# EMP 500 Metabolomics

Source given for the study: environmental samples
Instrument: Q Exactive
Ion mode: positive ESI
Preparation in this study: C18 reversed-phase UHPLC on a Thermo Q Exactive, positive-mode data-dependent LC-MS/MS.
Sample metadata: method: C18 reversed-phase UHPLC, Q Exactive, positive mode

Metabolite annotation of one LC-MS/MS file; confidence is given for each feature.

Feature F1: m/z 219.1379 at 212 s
(50.9302, 2%) (57.0703, 3%)[C4H9+] (82.9449, 12%) (87.0441, 13%)[C4H7O2+] (87.1184, 3%) (118.8395, 3%) (124.1028, 3%) (135.0798, 4%)[C9H11O+ (C5H8O lost)] (163.0757, 21%)[C10H11O2+ (C4H8 lost)] (173.1324, 4%)[C13H17+ (CH2O2 lost)] (191.1432, 4%)[C13H19O+ (CO lost)] (219.1384, 100%)[C14H19O2+ precursor]
Result: Composition C14H19O2+; not identified further.

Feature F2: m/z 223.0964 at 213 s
(73.0286, 20%)[C3H5O2+] (89.0597, 10%)[C4H9O2+] (113.9640, 13%) (131.9745, 4%) (141.9587, 14%) (149.0234, 100%)[C8H5O3+ (C4H10O lost)] (155.9750, 18%) (156.9826, 10%) (159.9694, 18%) (164.9190, 4%) (164.9305, 9%) (174.9932, 3%) (177.0546, 23%)[C10H9O3+ (C2H6O lost)] (177.9560, 16%) (200.9726, 18%)
Result: Diethyl phthalate, CCOC(=O)c1ccccc1C(=O)OCC; C12H14O4, [M+H]+. No standard was run.
Ranked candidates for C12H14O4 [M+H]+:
- Diethyl phthalate, CCOC(=O)c1ccccc1C(=O)OCC 92%
- not listed 8%

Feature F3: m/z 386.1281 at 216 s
(92.0493, 3%)[C6H6N+] (106.0650, 4%)[C7H8N+] (108.0442, 5%)[C6H6NO+] (156.0114, 11%)[C6H6NO2S+] (202.0980, 3%)[C11H12N3O+] (215.0931, 4%)[C11H11N4O+] (229.1084, 50%)[C12H13N4O+] (230.1160, 23%)[C12H14N4O+•] (231.1240, 26%)[C12H15N4O+] (245.1033, 3%) (293.0701, 5%)[C12H13N4O3S+ (C6H7N lost)] (311.0802, 4%) (320.1497, 5%) (386.1283, 100%)[C18H20N5O3S+ precursor]
Result: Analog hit: Sulfapyrazole | Cc1cc(NS(=O)(=O)c2ccc(N)cc2)n(-c2ccccc2)n1 | [M+H]+ | delta +57.0215 | +C2H3NO. 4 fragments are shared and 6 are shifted. Ion C18H20N5O3S+, neutral C18H19N5O3S. Treat the relationship as a lead only.

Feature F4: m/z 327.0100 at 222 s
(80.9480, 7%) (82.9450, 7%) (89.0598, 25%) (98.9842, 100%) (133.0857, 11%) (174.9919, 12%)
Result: Composition C9H19Cl3O4P+; not identified further.
Ranked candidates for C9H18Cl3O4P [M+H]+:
- Tris(1-chloro-2-propyl)phosphate, CC(CCl)OP(=O)(OC(C)CCl)OC(C)CCl 28%
- bis(1-chloropropan-2-yl) 2-chloropropyl phosphate, CC(Cl)COP(=O)(OC(C)CCl)OC(C)CCl 5%
- Tris(2-chloropropyl) phosphate, CC(Cl)COP(=O)(OCC(C)Cl)OCC(C)Cl 4%
- not listed 63%

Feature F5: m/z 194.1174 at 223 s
(58.0656, 18%)[C3H8N+] (89.0596, 3%) (107.0492, 3%)[C7H7O+ (C4H9NO lost)] (135.0440, 53%)[C8H7O2+ (C3H9N lost)] (136.0475, 2%) (194.1175, 100%)[C11H16NO2+ precursor]
Result: Ion C11H16NO2+, likely [M]+ of C11H16NO2; structure open.
Ranked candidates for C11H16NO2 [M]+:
- (4-carboxyphenyl)methyl-trimethylazanium, C[N+](C)(C)Cc1ccc(C(=O)O)cc1 57%
- (3-carboxyphenyl)methyl-trimethylazanium, C[N+](C)(C)Cc1cccc(C(=O)O)c1 6%
- not listed 37%
